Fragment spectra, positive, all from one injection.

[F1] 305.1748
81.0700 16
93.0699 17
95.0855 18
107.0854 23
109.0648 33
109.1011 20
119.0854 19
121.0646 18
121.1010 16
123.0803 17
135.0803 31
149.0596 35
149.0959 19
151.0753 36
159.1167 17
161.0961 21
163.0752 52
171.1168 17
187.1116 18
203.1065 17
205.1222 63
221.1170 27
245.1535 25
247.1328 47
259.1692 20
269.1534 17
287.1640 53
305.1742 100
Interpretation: The ion is C18H25O4+. Estimated probability 1.00. Eluted at 480 s.
Annotated peaks: 305.1742 C18H25O4+ (precursor); 287.1640 C18H23O3+ (H2O lost); 269.1534 C18H21O2+ (2 H2O lost); 259.1692 C17H23O2+ (CH2O2 lost); 247.1328 C15H19O3+ (C3H6O lost); 245.1535 C16H21O2+ (C2H4O2 lost); 221.1170 C13H17O3+ (C5H8O lost); 205.1222 C13H17O2+ (C5H8O2 lost); 203.1065 C13H15O2+ (C5H10O2 lost); 187.1116 C13H15O+ (C5H10O3 lost); 171.1168 C13H15+ (C5H10O4 lost); 163.0752 C10H11O2+ (C8H14O2 lost); 161.0961 C11H13O+ (C7H12O3 lost); 159.1167 C12H15+ (C6H10O4 lost); 151.0753 C9H11O2+ (C9H14O2 lost); 149.0959 C10H13O+ (C8H12O3 lost); 149.0596 C9H9O2+ (C9H16O2 lost); 135.0803 C9H11O+ (C9H14O3 lost); 121.0646 C8H9O+ (C10H16O3 lost); 119.0854 C9H11+ (C9H14O4 lost); 109.1011 C8H13+ (C10H12O4 lost); 109.0648 C7H9O+ (C11H16O3 lost); 107.0854 C8H11+ (C10H14O4 lost); 95.0855 C7H11+; 93.0699 C7H9+; 81.0700 C6H9+

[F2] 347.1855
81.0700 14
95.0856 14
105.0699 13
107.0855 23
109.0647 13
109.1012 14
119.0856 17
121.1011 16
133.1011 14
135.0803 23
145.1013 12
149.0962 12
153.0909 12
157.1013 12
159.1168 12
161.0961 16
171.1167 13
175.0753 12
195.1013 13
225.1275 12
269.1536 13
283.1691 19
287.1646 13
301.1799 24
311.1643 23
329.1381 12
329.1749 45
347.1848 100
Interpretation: The ion is C20H27O5+. Estimated probability 1.00. Eluted at 470 s.
Annotated peaks: 347.1848 C20H27O5+ (precursor); 329.1749 C20H25O4+ (H2O lost); 311.1643 C20H23O3+ (2 H2O lost); 301.1799 C19H25O3+ (CH2O2 lost); 287.1646 C18H23O3+ (C2H4O2 lost); 283.1691 C19H23O2+ (CH2O2 + H2O lost); 269.1536 C18H21O2+ (C2H6O3 lost); 225.1275 C16H17O+ (C4H10O4 lost); 195.1013 C11H15O3+ (C9H12O2 lost); 175.0753 C11H11O2+ (C9H16O3 lost); 171.1167 C13H15+ (C7H12O5 lost); 161.0961 C11H13O+ (C9H14O4 lost); 159.1168 C12H15+ (C8H12O5 lost); 157.1013 C12H13+ (C8H14O5 lost); 153.0909 C9H13O2+ (C11H14O3 lost); 149.0962 C10H13O+ (C10H14O4 lost); 145.1013 C11H13+; 135.0803 C9H11O+; 119.0856 C9H11+; 109.1012 C8H13+; 109.0647 C7H9O+; 107.0855 C8H11+; 105.0699 C8H9+; 95.0856 C7H11+; 81.0700 C6H9+

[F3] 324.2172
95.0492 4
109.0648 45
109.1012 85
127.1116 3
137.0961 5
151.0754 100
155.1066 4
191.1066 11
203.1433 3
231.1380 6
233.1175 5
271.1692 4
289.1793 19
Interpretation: The ion is C18H30NO4+. Estimated probability 1.00. Eluted at 474 s.
Annotated peaks: 289.1793 C18H25O3+ (H2O + NH3 lost); 231.1380 C15H19O2+ (C3H11NO2 lost); 191.1066 C12H15O2+ (C6H15NO2 lost); 151.0754 C9H11O2+ (C9H19NO2 lost); 137.0961 C9H13O+ (C9H17NO3 lost); 109.1012 C8H13+; 109.0648 C7H9O+; 95.0492 C6H7O+

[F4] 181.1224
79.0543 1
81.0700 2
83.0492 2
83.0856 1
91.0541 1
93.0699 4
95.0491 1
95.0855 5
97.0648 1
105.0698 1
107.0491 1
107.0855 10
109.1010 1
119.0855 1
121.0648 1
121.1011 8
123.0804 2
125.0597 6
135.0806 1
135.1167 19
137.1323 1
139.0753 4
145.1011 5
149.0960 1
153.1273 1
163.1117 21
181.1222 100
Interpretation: Putatively Dihydroactinidiolide (C11H16O2, [M+H]+): CC1(C)CCCC2(C)OC(=O)C=C12. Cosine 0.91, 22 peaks. Eluted at 478 s.
Annotated peaks: 181.1222 C11H17O2+ (precursor); 163.1117 C11H15O+ (H2O lost); 153.1273 C10H17O+ (CO lost); 145.1011 C11H13+ (2 H2O lost); 139.0753 C8H11O2+ (C3H6 lost); 137.1323 C10H17+ (CO2 lost); 135.1167 C10H15+ (CH2O2 lost); 125.0597 C7H9O2+ (C4H8 lost); 121.0648 C8H9O+ (C3H8O lost); 119.0855 C9H11+ (C2H6O2 lost); 109.1010 C8H13+ (C3H4O2 lost); 107.0855 C8H11+ (C3H6O2 lost); 107.0491 C7H7O+ (C4H10O lost); 105.0698 C8H9+ (C3H8O2 lost); 97.0648 C6H9O+ (C5H8O lost); 95.0855 C7H11+ (C4H6O2 lost); 93.0699 C7H9+ (C4H8O2 lost); 91.0541 C7H7+ (C4H10O2 lost); 83.0856 C6H11+ (C5H6O2 lost); 81.0700 C6H9+ (C5H8O2 lost); 79.0543 C6H7+ (C5H10O2 lost)

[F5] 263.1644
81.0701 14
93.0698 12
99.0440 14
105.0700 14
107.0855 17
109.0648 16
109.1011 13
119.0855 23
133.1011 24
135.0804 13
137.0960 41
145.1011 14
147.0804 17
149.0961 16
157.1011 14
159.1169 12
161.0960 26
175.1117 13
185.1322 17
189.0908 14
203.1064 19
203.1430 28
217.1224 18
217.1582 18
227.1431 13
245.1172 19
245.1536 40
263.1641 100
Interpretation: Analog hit: Damsin | C=C1C(=O)OC2C1CCC(C)C1CCC(=O)C12C | [M+H]+ | delta +14.0157 | +CH2. Likely C16H22O3, observed as [M+H]+. The formula is firmer than the structure. Eluted at 465 s.
Annotated peaks: 263.1641 C16H23O3+ (precursor); 245.1536 C16H21O2+ (H2O lost); 227.1431 C16H19O+ (2 H2O lost); 217.1582 C15H21O+ (CH2O2 lost); 203.1430 C14H19O+ (C2H4O2 lost); 203.1064 C13H15O2+ (C3H8O lost); 189.0908 C12H13O2+ (C4H10O lost); 185.1322 C14H17+ (C2H6O3 lost); 175.1117 C12H15O+ (C4H8O2 lost); 161.0960 C11H13O+ (C5H10O2 lost); 159.1169 C12H15+ (C4H8O3 lost); 157.1011 C12H13+ (C4H10O3 lost); 149.0961 C10H13O+ (C6H10O2 lost); 147.0804 C10H11O+ (C6H12O2 lost); 145.1011 C11H13+ (C5H10O3 lost); 137.0960 C9H13O+ (C7H10O2 lost); 135.0804 C9H11O+ (C7H12O2 lost); 119.0855 C9H11+ (C7H12O3 lost); 109.1011 C8H13+ (C8H10O3 lost); 109.0648 C7H9O+ (C9H14O2 lost); 107.0855 C8H11+ (C8H12O3 lost); 105.0700 C8H9+ (C8H14O3 lost); 93.0698 C7H9+ (C9H14O3 lost); 81.0701 C6H9+ (C10H14O3 lost)

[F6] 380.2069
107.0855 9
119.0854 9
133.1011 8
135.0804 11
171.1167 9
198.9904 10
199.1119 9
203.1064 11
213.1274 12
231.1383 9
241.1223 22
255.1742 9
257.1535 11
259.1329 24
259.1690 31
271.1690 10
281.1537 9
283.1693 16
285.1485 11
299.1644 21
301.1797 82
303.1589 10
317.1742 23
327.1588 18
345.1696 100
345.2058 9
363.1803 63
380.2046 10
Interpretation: Likely formula C20H26O6 ([M+NH4]+, ion C20H30NO6+). Estimated probability 0.99. Eluted at 472 s.
Annotated peaks: 380.2046 C20H30NO6+ (precursor); 363.1803 C20H27O6+ (NH3 lost); 345.1696 C20H25O5+ (H2O + NH3 lost); 327.1588 C20H23O4+ (2 H2O + NH3 lost); 317.1742 C19H25O4+ (CH5NO2 lost); 303.1589 C18H23O4+ (C2H7NO2 lost); 301.1797 C19H25O3+ (CH5NO3 lost); 299.1644 C19H23O3+ (CH7NO3 lost); 285.1485 C18H21O3+ (C2H9NO3 lost); 283.1693 C19H23O2+ (CH7NO4 lost); 281.1537 C19H21O2+ (CH9NO4 lost); 271.1690 C18H23O2+ (C2H7NO4 lost); 259.1690 C17H23O2+ (C3H7NO4 lost); 259.1329 C16H19O3+ (C4H11NO3 lost); 257.1535 C17H21O2+ (C3H9NO4 lost); 255.1742 C18H23O+ (C2H7NO5 lost); 231.1383 C15H19O2+ (C5H11NO4 lost); 213.1274 C15H17O+ (C5H13NO5 lost); 203.1064 C13H15O2+ (C7H15NO4 lost); 199.1119 C14H15O+ (C6H15NO5 lost); 171.1167 C13H15+; 135.0804 C9H11O+; 119.0854 C9H11+; 107.0855 C8H11+

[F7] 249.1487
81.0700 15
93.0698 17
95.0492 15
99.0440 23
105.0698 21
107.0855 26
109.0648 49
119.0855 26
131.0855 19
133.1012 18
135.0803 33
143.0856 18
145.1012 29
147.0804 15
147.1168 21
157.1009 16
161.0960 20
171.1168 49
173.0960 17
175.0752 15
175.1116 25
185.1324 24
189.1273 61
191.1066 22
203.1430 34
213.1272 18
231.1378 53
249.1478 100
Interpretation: The ion is C15H21O3+. Estimated probability 1.00. Eluted at 478 s.
Annotated peaks: 249.1478 C15H21O3+ (precursor); 231.1378 C15H19O2+ (H2O lost); 213.1272 C15H17O+ (2 H2O lost); 203.1430 C14H19O+ (CH2O2 lost); 191.1066 C12H15O2+ (C3H6O lost); 189.1273 C13H17O+ (C2H4O2 lost); 185.1324 C14H17+ (CH2O2 + H2O lost); 175.1116 C12H15O+ (C3H6O2 lost); 175.0752 C11H11O2+ (C4H10O lost); 173.0960 C12H13O+ (C3H8O2 lost); 171.1168 C13H15+ (C2H6O3 lost); 161.0960 C11H13O+ (C4H8O2 lost); 157.1009 C12H13+ (C3H8O3 lost); 147.1168 C11H15+ (C4H6O3 lost); 147.0804 C10H11O+ (C5H10O2 lost); 145.1012 C11H13+ (C4H8O3 lost); 143.0856 C11H11+ (C4H10O3 lost); 135.0803 C9H11O+ (C6H10O2 lost); 131.0855 C10H11+ (C5H10O3 lost); 119.0855 C9H11+ (C6H10O3 lost); 109.0648 C7H9O+ (C8H12O2 lost); 107.0855 C8H11+ (C7H10O3 lost); 105.0698 C8H9+ (C7H12O3 lost); 99.0440 C5H7O2+ (C10H14O lost); 95.0492 C6H7O+ (C9H14O2 lost); 93.0698 C7H9+ (C8H12O3 lost); 81.0700 C6H9+ (C9H12O3 lost)

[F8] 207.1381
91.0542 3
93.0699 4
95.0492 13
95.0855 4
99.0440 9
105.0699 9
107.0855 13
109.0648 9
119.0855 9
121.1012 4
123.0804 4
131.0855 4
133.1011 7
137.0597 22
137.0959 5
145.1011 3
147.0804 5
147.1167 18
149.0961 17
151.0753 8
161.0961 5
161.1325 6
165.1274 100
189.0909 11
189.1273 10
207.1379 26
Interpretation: The ion is C13H19O2+. Possibly formed in the source. Estimated probability 1.00. Eluted at 464 s.
Annotated peaks: 207.1379 C13H19O2+ (precursor); 189.1273 C13H17O+ (H2O lost); 165.1274 C11H17O+ (C2H2O lost); 161.1325 C12H17+ (CH2O2 lost); 161.0961 C11H13O+ (C2H6O lost); 151.0753 C9H11O2+ (C4H8 lost); 149.0961 C10H13O+ (C3H6O lost); 147.1167 C11H15+ (C2H4O2 lost); 147.0804 C10H11O+ (C3H8O lost); 137.0959 C9H13O+ (C4H6O lost); 137.0597 C8H9O2+ (C5H10 lost); 131.0855 C10H11+ (C3H8O2 lost); 119.0855 C9H11+ (C4H8O2 lost); 109.0648 C7H9O+ (C6H10O lost); 107.0855 C8H11+ (C5H8O2 lost); 105.0699 C8H9+ (C5H10O2 lost); 99.0440 C5H7O2+ (C8H12 lost); 95.0855 C7H11+ (C6H8O2 lost); 95.0492 C6H7O+ (C7H12O lost)

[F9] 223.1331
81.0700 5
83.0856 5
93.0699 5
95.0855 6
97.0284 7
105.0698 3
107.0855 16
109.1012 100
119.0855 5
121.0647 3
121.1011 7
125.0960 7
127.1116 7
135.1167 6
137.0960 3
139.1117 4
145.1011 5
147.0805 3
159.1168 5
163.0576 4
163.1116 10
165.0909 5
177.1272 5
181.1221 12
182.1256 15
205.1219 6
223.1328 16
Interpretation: The ion is C13H19O3+. Estimated probability 1.00. Eluted at 475 s.
Annotated peaks: 223.1328 C13H19O3+ (precursor); 205.1219 C13H17O2+ (H2O lost); 181.1221 C11H17O2+ (C2H2O lost); 177.1272 C12H17O+ (CH2O2 lost); 165.0909 C10H13O2+ (C3H6O lost); 163.1116 C11H15O+ (C2H4O2 lost); 159.1168 C12H15+ (CH2O2 + H2O lost); 145.1011 C11H13+ (C2H6O3 lost); 135.1167 C10H15+ (C3H4O3 lost); 127.1116 C8H15O+ (C5H4O2 lost); 125.0960 C8H13O+ (C5H6O2 lost); 119.0855 C9H11+ (C4H8O3 lost); 109.1012 C8H13+ (C5H6O3 lost); 107.0855 C8H11+ (C5H8O3 lost); 97.0284 C5H5O2+ (C8H14O lost); 95.0855 C7H11+ (C6H8O3 lost); 93.0699 C7H9+ (C6H10O3 lost); 83.0856 C6H11+ (C7H8O3 lost); 81.0700 C6H9+ (C7H10O3 lost)

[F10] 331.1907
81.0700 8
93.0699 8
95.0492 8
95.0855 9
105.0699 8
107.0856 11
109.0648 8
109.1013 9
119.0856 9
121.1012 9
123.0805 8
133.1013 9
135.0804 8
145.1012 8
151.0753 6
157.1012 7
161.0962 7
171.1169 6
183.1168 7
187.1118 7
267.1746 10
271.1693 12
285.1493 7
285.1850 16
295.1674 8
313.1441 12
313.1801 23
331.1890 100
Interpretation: The ion is C20H27O4+. Estimated probability 1.00. Eluted at 475 s.
Annotated peaks: 331.1890 C20H27O4+ (precursor); 313.1801 C20H25O3+ (H2O lost); 285.1850 C19H25O2+ (CH2O2 lost); 285.1493 C18H21O3+ (C2H6O lost); 271.1693 C18H23O2+ (C2H4O2 lost); 267.1746 C19H23O+ (CH2O2 + H2O lost); 187.1118 C13H15O+ (C7H12O3 lost); 183.1168 C14H15+ (C6H12O4 lost); 171.1169 C13H15+ (C7H12O4 lost); 161.0962 C11H13O+ (C9H14O3 lost); 157.1012 C12H13+ (C8H14O4 lost); 151.0753 C9H11O2+ (C11H16O2 lost); 145.1012 C11H13+ (C9H14O4 lost); 135.0804 C9H11O+ (C11H16O3 lost); 119.0856 C9H11+; 109.1013 C8H13+; 109.0648 C7H9O+; 107.0856 C8H11+; 105.0699 C8H9+; 95.0855 C7H11+; 95.0492 C6H7O+; 93.0699 C7H9+; 81.0700 C6H9+

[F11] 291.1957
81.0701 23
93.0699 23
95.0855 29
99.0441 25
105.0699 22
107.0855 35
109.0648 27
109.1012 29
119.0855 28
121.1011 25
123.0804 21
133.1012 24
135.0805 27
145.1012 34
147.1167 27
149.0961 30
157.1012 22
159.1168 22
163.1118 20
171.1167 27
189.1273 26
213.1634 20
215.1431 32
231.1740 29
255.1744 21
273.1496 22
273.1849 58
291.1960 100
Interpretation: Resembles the [M+H]+ spectrum of nandrolone (CC12CCC3C4=C(CCC3C1CCC2O)CC(=O)CC4, m/z 275.2006); the precursor differs by +O. So [M+H]+ of C18H26O3. The link is tentative. Eluted at 477 s.
Annotated peaks: 291.1960 C18H27O3+ (precursor); 273.1849 C18H25O2+ (H2O lost); 255.1744 C18H23O+ (2 H2O lost); 231.1740 C16H23O+ (C2H4O2 lost); 215.1431 C15H19O+ (C3H8O2 lost); 213.1634 C16H21+ (C2H6O3 lost); 171.1167 C13H15+ (C5H12O3 lost); 163.1118 C11H15O+ (C7H12O2 lost); 159.1168 C12H15+ (C6H12O3 lost); 157.1012 C12H13+ (C6H14O3 lost); 149.0961 C10H13O+ (C8H14O2 lost); 147.1167 C11H15+ (C7H12O3 lost); 145.1012 C11H13+ (C7H14O3 lost); 135.0805 C9H11O+ (C9H16O2 lost); 119.0855 C9H11+ (C9H16O3 lost); 109.1012 C8H13+ (C10H14O3 lost); 109.0648 C7H9O+ (C11H18O2 lost); 107.0855 C8H11+ (C10H16O3 lost); 105.0699 C8H9+ (C10H18O3 lost); 99.0441 C5H7O2+ (C13H20O lost); 95.0855 C7H11+ (C11H16O3 lost); 93.0699 C7H9+ (C11H18O3 lost); 81.0701 C6H9+

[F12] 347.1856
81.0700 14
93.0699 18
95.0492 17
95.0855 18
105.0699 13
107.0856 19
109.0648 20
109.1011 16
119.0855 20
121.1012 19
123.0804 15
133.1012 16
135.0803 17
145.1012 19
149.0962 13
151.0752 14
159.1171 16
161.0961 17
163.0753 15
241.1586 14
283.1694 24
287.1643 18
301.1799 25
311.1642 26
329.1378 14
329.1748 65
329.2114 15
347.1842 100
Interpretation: The ion is C20H27O5+. Estimated probability 1.00. Eluted at 479 s.
Annotated peaks: 347.1842 C20H27O5+ (precursor); 329.1748 C20H25O4+ (H2O lost); 311.1642 C20H23O3+ (2 H2O lost); 301.1799 C19H25O3+ (CH2O2 lost); 287.1643 C18H23O3+ (C2H4O2 lost); 283.1694 C19H23O2+ (CH2O2 + H2O lost); 241.1586 C17H21O+ (C3H6O4 lost); 163.0753 C10H11O2+ (C10H16O3 lost); 161.0961 C11H13O+ (C9H14O4 lost); 159.1171 C12H15+ (C8H12O5 lost); 151.0752 C9H11O2+ (C11H16O3 lost); 149.0962 C10H13O+ (C10H14O4 lost); 145.1012 C11H13+; 135.0803 C9H11O+; 119.0855 C9H11+; 109.1011 C8H13+; 109.0648 C7H9O+; 107.0856 C8H11+; 105.0699 C8H9+; 95.0855 C7H11+; 95.0492 C6H7O+; 93.0699 C7H9+; 81.0700 C6H9+

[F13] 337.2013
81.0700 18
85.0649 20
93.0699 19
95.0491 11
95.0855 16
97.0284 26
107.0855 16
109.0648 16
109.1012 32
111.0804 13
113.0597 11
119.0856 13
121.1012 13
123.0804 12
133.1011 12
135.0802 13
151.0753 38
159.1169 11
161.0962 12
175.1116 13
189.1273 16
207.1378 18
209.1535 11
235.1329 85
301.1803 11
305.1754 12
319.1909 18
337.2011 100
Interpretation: The ion is C19H29O5+. Estimated probability 1.00. Eluted at 478 s.
Annotated peaks: 337.2011 C19H29O5+ (precursor); 319.1909 C19H27O4+ (H2O lost); 305.1754 C18H25O4+ (CH4O lost); 301.1803 C19H25O3+ (2 H2O lost); 235.1329 C14H19O3+ (C5H10O2 lost); 209.1535 C13H21O2+ (C6H8O3 lost); 207.1378 C13H19O2+ (C6H10O3 lost); 189.1273 C13H17O+ (C6H12O4 lost); 175.1116 C12H15O+ (C7H14O4 lost); 161.0962 C11H13O+ (C8H16O4 lost); 159.1169 C12H15+ (C7H14O5 lost); 151.0753 C9H11O2+ (C10H18O3 lost); 135.0802 C9H11O+; 119.0856 C9H11+; 113.0597 C6H9O2+; 111.0804 C7H11O+; 109.1012 C8H13+; 109.0648 C7H9O+; 107.0855 C8H11+; 97.0284 C5H5O2+; 95.0855 C7H11+; 95.0491 C6H7O+; 93.0699 C7H9+; 85.0649 C5H9O+; 81.0700 C6H9+

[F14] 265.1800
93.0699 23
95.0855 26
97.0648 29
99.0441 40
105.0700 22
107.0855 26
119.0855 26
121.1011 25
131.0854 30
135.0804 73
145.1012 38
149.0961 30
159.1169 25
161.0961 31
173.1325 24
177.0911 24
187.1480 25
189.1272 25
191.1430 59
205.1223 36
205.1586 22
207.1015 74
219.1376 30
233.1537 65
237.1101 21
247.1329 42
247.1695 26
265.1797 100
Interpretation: The ion is C16H25O3+. Estimated probability 1.00. Eluted at 474 s.
Annotated peaks: 265.1797 C16H25O3+ (precursor); 247.1695 C16H23O2+ (H2O lost); 233.1537 C15H21O2+ (CH4O lost); 219.1376 C14H19O2+ (C2H6O lost); 207.1015 C12H15O3+ (C4H10 lost); 205.1586 C14H21O+ (C2H4O2 lost); 205.1223 C13H17O2+ (C3H8O lost); 191.1430 C13H19O+ (C3H6O2 lost); 189.1272 C13H17O+ (C3H8O2 lost); 187.1480 C14H19+ (C2H6O3 lost); 177.0911 C11H13O2+ (C5H12O lost); 173.1325 C13H17+ (C3H8O3 lost); 161.0961 C11H13O+ (C5H12O2 lost); 159.1169 C12H15+ (C4H10O3 lost); 149.0961 C10H13O+ (C6H12O2 lost); 145.1012 C11H13+ (C5H12O3 lost); 135.0804 C9H11O+ (C7H14O2 lost); 131.0854 C10H11+ (C6H14O3 lost); 119.0855 C9H11+ (C7H14O3 lost); 107.0855 C8H11+ (C8H14O3 lost); 105.0700 C8H9+ (C8H16O3 lost); 99.0441 C5H7O2+ (C11H18O lost); 97.0648 C6H9O+ (C10H16O2 lost); 95.0855 C7H11+ (C9H14O3 lost); 93.0699 C7H9+ (C9H16O3 lost)

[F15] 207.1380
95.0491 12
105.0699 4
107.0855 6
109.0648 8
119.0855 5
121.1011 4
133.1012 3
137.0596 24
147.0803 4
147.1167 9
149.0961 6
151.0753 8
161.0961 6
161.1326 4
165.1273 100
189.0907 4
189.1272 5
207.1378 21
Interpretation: The ion is C13H19O2+. Possibly formed in the source. Estimated probability 1.00. Eluted at 471 s.
Annotated peaks: 207.1378 C13H19O2+ (precursor); 189.1272 C13H17O+ (H2O lost); 165.1273 C11H17O+ (C2H2O lost); 161.1326 C12H17+ (CH2O2 lost); 161.0961 C11H13O+ (C2H6O lost); 151.0753 C9H11O2+ (C4H8 lost); 149.0961 C10H13O+ (C3H6O lost); 147.1167 C11H15+ (C2H4O2 lost); 137.0596 C8H9O2+ (C5H10 lost); 119.0855 C9H11+ (C4H8O2 lost); 109.0648 C7H9O+ (C6H10O lost); 107.0855 C8H11+ (C5H8O2 lost); 105.0699 C8H9+ (C5H10O2 lost); 95.0491 C6H7O+ (C7H12O lost)

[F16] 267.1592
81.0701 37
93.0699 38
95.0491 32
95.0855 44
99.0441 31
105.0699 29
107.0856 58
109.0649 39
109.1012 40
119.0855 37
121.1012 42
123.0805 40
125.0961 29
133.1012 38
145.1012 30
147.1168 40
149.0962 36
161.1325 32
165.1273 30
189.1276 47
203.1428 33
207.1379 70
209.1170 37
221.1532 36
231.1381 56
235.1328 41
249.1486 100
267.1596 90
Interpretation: The ion is C15H23O4+. Estimated probability 1.00. Eluted at 467 s.
Annotated peaks: 267.1596 C15H23O4+ (precursor); 249.1486 C15H21O3+ (H2O lost); 235.1328 C14H19O3+ (CH4O lost); 231.1381 C15H19O2+ (2 H2O lost); 221.1532 C14H21O2+ (CH2O2 lost); 209.1170 C12H17O3+ (C3H6O lost); 207.1379 C13H19O2+ (C2H4O2 lost); 203.1428 C14H19O+ (CH2O2 + H2O lost); 189.1276 C13H17O+ (C2H6O3 lost); 165.1273 C11H17O+ (C4H6O3 lost); 161.1325 C12H17+ (C3H6O4 lost); 149.0962 C10H13O+ (C5H10O3 lost); 147.1168 C11H15+ (C4H8O4 lost); 145.1012 C11H13+ (C4H10O4 lost); 125.0961 C8H13O+ (C7H10O3 lost); 119.0855 C9H11+ (C6H12O4 lost); 109.1012 C8H13+ (C7H10O4 lost); 109.0649 C7H9O+ (C8H14O3 lost); 107.0856 C8H11+ (C7H12O4 lost); 105.0699 C8H9+ (C7H14O4 lost); 99.0441 C5H7O2+ (C10H16O2 lost); 95.0855 C7H11+ (C8H12O4 lost); 95.0491 C6H7O+ (C9H16O3 lost); 93.0699 C7H9+ (C8H14O4 lost); 81.0701 C6H9+ (C9H14O4 lost)

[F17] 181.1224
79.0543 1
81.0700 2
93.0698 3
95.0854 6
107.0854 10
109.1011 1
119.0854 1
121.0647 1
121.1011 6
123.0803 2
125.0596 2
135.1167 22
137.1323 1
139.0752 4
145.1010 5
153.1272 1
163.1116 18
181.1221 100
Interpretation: Dihydroactinidiolide, C11H16O2, [M+H]+, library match (level 2). SMILES CC1(C)CCCC2(C)OC(=O)C=C12. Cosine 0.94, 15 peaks. Eluted at 472 s.
Annotated peaks: 181.1221 C11H17O2+ (precursor); 163.1116 C11H15O+ (H2O lost); 153.1272 C10H17O+ (CO lost); 145.1010 C11H13+ (2 H2O lost); 139.0752 C8H11O2+ (C3H6 lost); 137.1323 C10H17+ (CO2 lost); 135.1167 C10H15+ (CH2O2 lost); 125.0596 C7H9O2+ (C4H8 lost); 119.0854 C9H11+ (C2H6O2 lost); 109.1011 C8H13+ (C3H4O2 lost); 107.0854 C8H11+ (C3H6O2 lost); 95.0854 C7H11+ (C4H6O2 lost); 93.0698 C7H9+ (C4H8O2 lost); 81.0700 C6H9+ (C5H8O2 lost)

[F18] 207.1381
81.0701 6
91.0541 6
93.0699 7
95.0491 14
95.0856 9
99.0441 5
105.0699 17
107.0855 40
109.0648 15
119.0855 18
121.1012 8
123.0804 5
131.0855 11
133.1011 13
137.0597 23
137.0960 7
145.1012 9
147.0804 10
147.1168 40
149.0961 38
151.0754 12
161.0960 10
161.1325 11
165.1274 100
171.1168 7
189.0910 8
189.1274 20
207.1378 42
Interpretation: The ion is C13H19O2+. Estimated probability 1.00. Eluted at 477 s.
Annotated peaks: 207.1378 C13H19O2+ (precursor); 189.1274 C13H17O+ (H2O lost); 171.1168 C13H15+ (2 H2O lost); 165.1274 C11H17O+ (C2H2O lost); 161.1325 C12H17+ (CH2O2 lost); 161.0960 C11H13O+ (C2H6O lost); 151.0754 C9H11O2+ (C4H8 lost); 149.0961 C10H13O+ (C3H6O lost); 147.1168 C11H15+ (C2H4O2 lost); 147.0804 C10H11O+ (C3H8O lost); 145.1012 C11H13+ (C2H6O2 lost); 137.0960 C9H13O+ (C4H6O lost); 137.0597 C8H9O2+ (C5H10 lost); 131.0855 C10H11+ (C3H8O2 lost); 119.0855 C9H11+ (C4H8O2 lost); 109.0648 C7H9O+ (C6H10O lost); 107.0855 C8H11+ (C5H8O2 lost); 105.0699 C8H9+ (C5H10O2 lost); 99.0441 C5H7O2+ (C8H12 lost); 95.0856 C7H11+ (C6H8O2 lost); 95.0491 C6H7O+ (C7H12O lost); 93.0699 C7H9+ (C6H10O2 lost); 91.0541 C7H7+ (C6H12O2 lost); 81.0701 C6H9+ (C7H10O2 lost)

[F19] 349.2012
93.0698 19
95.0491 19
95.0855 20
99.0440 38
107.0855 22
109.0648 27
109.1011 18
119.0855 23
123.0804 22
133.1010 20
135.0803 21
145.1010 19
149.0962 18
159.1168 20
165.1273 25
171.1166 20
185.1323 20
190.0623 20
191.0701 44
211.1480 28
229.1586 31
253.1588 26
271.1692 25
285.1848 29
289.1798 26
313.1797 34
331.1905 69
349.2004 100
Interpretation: The ion is C20H29O5+. Estimated probability 1.00. Eluted at 470 s.
Annotated peaks: 349.2004 C20H29O5+ (precursor); 331.1905 C20H27O4+ (H2O lost); 313.1797 C20H25O3+ (2 H2O lost); 289.1798 C18H25O3+ (C2H4O2 lost); 285.1848 C19H25O2+ (CH2O2 + H2O lost); 271.1692 C18H23O2+ (C2H6O3 lost); 253.1588 C18H21O+ (C2H8O4 lost); 229.1586 C16H21O+ (C4H8O4 lost); 211.1480 C16H19+ (C4H10O5 lost); 191.0701 C11H11O3+ (C9H18O2 lost); 190.0623 C11H10O3+•; 185.1323 C14H17+ (C6H12O5 lost); 171.1166 C13H15+ (C7H14O5 lost); 165.1273 C11H17O+ (C9H12O4 lost); 159.1168 C12H15+ (C8H14O5 lost); 149.0962 C10H13O+; 145.1010 C11H13+; 135.0803 C9H11O+; 119.0855 C9H11+; 109.1011 C8H13+; 109.0648 C7H9O+; 107.0855 C8H11+; 99.0440 C5H7O2+; 95.0855 C7H11+; 95.0491 C6H7O+; 93.0698 C7H9+

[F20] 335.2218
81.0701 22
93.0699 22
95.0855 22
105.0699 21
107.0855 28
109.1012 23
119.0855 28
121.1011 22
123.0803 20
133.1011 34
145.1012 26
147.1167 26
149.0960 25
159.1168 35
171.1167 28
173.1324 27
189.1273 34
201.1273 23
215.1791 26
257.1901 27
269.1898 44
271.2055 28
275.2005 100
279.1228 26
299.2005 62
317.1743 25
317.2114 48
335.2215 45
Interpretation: The ion is C20H31O4+. Estimated probability 1.00. Eluted at 466 s.
Annotated peaks: 335.2215 C20H31O4+ (precursor); 317.2114 C20H29O3+ (H2O lost); 299.2005 C20H27O2+ (2 H2O lost); 275.2005 C18H27O2+ (C2H4O2 lost); 271.2055 C19H27O+ (CH2O2 + H2O lost); 269.1898 C19H25O+ (CH6O3 lost); 257.1901 C18H25O+ (C2H6O3 lost); 215.1791 C16H23+ (C4H8O4 lost); 201.1273 C14H17O+ (C6H14O3 lost); 189.1273 C13H17O+ (C7H14O3 lost); 173.1324 C13H17+ (C7H14O4 lost); 171.1167 C13H15+ (C7H16O4 lost); 159.1168 C12H15+ (C8H16O4 lost); 149.0960 C10H13O+ (C10H18O3 lost); 147.1167 C11H15+ (C9H16O4 lost); 145.1012 C11H13+ (C9H18O4 lost); 119.0855 C9H11+; 109.1012 C8H13+; 107.0855 C8H11+; 105.0699 C8H9+; 95.0855 C7H11+; 93.0699 C7H9+; 81.0701 C6H9+

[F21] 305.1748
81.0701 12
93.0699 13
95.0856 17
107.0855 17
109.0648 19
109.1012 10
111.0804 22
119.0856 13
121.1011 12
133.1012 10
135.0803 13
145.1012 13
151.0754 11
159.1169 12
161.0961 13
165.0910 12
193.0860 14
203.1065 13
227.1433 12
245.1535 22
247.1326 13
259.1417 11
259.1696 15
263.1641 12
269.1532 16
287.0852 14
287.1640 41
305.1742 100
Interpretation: The ion is C18H25O4+. Estimated probability 1.00. Eluted at 465 s.
Annotated peaks: 305.1742 C18H25O4+ (precursor); 287.1640 C18H23O3+ (H2O lost); 269.1532 C18H21O2+ (2 H2O lost); 263.1641 C16H23O3+ (C2H2O lost); 259.1696 C17H23O2+ (CH2O2 lost); 247.1326 C15H19O3+ (C3H6O lost); 245.1535 C16H21O2+ (C2H4O2 lost); 227.1433 C16H19O+ (C2H6O3 lost); 203.1065 C13H15O2+ (C5H10O2 lost); 193.0860 C11H13O3+ (C7H12O lost); 165.0910 C10H13O2+ (C8H12O2 lost); 161.0961 C11H13O+ (C7H12O3 lost); 159.1169 C12H15+ (C6H10O4 lost); 151.0754 C9H11O2+ (C9H14O2 lost); 145.1012 C11H13+ (C7H12O4 lost); 135.0803 C9H11O+ (C9H14O3 lost); 119.0856 C9H11+ (C9H14O4 lost); 111.0804 C7H11O+ (C11H14O3 lost); 109.1012 C8H13+ (C10H12O4 lost); 109.0648 C7H9O+ (C11H16O3 lost); 107.0855 C8H11+ (C10H14O4 lost); 95.0856 C7H11+; 93.0699 C7H9+; 81.0701 C6H9+

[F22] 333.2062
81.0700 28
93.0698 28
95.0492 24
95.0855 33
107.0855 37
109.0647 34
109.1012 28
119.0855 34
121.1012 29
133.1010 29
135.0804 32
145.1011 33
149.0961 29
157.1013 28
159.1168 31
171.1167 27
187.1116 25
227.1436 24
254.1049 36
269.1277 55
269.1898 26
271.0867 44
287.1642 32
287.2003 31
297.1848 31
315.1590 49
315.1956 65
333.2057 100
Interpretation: The ion is C20H29O4+. Estimated probability 1.00. Eluted at 467 s.
Annotated peaks: 333.2057 C20H29O4+ (precursor); 315.1956 C20H27O3+ (H2O lost); 297.1848 C20H25O2+ (2 H2O lost); 287.2003 C19H27O2+ (CH2O2 lost); 287.1642 C18H23O3+ (C2H6O lost); 269.1898 C19H25O+ (CH2O2 + H2O lost); 227.1436 C16H19O+ (C4H10O3 lost); 187.1116 C13H15O+ (C7H14O3 lost); 171.1167 C13H15+ (C7H14O4 lost); 159.1168 C12H15+ (C8H14O4 lost); 157.1013 C12H13+ (C8H16O4 lost); 149.0961 C10H13O+ (C10H16O3 lost); 145.1011 C11H13+ (C9H16O4 lost); 135.0804 C9H11O+ (C11H18O3 lost); 119.0855 C9H11+; 109.1012 C8H13+; 109.0647 C7H9O+; 107.0855 C8H11+; 95.0855 C7H11+; 95.0492 C6H7O+; 93.0698 C7H9+; 81.0700 C6H9+

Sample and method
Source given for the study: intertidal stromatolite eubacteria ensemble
Instrument: Q Exactive
Sample metadata: method: C18 reverse phase, positive ESI, Q Exactive; material: pool water (dissolved organic matter); site: S3; setting: stromatolite barrage pool
Title: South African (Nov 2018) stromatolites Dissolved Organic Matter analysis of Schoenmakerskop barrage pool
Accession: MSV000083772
